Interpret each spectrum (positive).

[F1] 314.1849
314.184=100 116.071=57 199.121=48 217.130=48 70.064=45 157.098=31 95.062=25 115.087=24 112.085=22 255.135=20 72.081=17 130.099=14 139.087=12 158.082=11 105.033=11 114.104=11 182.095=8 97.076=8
Ion C13H24N5O4+, likely [M+H]+ of C13H23N5O4; structure open. tR 1.6 min.
Possible structures for C13H23N5O4 [M+H]+ (probability): 0.21 CC(=O)NC(CCCNC(=N)N)C(=O)N1CCCC1C(=O)O (in silico); 0.79 something else

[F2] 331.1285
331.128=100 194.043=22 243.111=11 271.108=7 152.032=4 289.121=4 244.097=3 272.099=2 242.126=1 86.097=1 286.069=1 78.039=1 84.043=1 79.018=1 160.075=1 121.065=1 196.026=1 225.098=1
Ion C15H20N2NaO5+, likely [M+Na]+ of C15H20N2O5; structure open. tR 2.0 min.
Possible structures for C15H20N2O5 [M+Na]+ (probability): 0.24 CC(=O)NC(CCC(=O)O)C(=O)NCCc1ccc(O)cc1; 0.09 CC(=O)NC(CCC(=O)NCCc1ccc(O)cc1)C(=O)O (in silico); 0.67 something else

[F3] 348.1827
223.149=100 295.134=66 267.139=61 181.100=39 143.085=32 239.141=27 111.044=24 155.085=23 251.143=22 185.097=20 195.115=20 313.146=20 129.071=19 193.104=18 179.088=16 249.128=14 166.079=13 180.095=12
Ion C19H26NO5+, likely [M+NH4]+ of C19H22O5; structure open. Class: Prenol lipids. tR 3.0 min.
Possible structures for C19H22O5 [M+NH4]+ (probability): 0.46 Gibberellin A4&A7, C=C1CC23CC1CCC2C12C=CC(O)C(C)(C(=O)O1)C2C3C(=O)O; 0.04 13-Deoxy-Isogibberellic acid, C=C1CC23CC1CCC2C1=CC2OC(=O)C(C)(C2O)C1C3C(=O)O; 0.50 something else

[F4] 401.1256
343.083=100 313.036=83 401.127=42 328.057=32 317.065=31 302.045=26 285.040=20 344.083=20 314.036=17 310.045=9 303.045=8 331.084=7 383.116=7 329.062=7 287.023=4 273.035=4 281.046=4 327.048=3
Ion C21H21O8+, likely [M+H]+ of C21H20O8; structure open. Class: Benzopyrans. tR 3.7 min.
Possible structures for C21H20O8 [M+H]+ (probability): 0.27 COc1c2c(c(O)c3c(=O)c4c(OC)c(O)ccc4oc13)C1CCCC(C)(O2)O1; 0.04 COc1ccc(O)c2c(=O)c3c(O)c4c(c(OC)c3oc12)OC1(C)CCCC4O1 (in silico); 0.69 something else

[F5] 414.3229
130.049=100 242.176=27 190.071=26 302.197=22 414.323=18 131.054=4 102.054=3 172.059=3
Ion C23H44NO5+, likely [M+H]+ of C23H43NO5; structure open. tR 4.9 min.

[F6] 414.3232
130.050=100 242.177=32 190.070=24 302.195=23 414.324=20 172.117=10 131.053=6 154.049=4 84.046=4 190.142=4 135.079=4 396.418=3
Ion C23H44NO5+, likely [M+H]+ of C23H43NO5; structure open. tR 4.9 min.

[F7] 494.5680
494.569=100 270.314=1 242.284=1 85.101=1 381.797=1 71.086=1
Composition C34H72N+; not identified further. Class: Organonitrogen compounds. tR 5.2 min.

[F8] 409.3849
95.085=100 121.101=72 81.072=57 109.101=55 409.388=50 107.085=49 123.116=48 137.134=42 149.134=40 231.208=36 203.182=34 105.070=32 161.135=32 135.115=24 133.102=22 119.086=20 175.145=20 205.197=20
Composition C30H49+; not identified further. tR 5.9 min.

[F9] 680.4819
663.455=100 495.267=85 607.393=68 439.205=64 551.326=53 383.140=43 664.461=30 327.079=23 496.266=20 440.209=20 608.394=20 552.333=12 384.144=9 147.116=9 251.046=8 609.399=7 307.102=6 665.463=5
Composition C42H67NO4P+; not identified further. Class: Organic phosphoric acids and derivatives. tR 6.9 min.

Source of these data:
Acquired on: Maxis II HD Bruker q-TOF
Preparation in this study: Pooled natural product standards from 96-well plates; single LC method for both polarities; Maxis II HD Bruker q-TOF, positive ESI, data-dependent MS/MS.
Run details: run type: standard
Project: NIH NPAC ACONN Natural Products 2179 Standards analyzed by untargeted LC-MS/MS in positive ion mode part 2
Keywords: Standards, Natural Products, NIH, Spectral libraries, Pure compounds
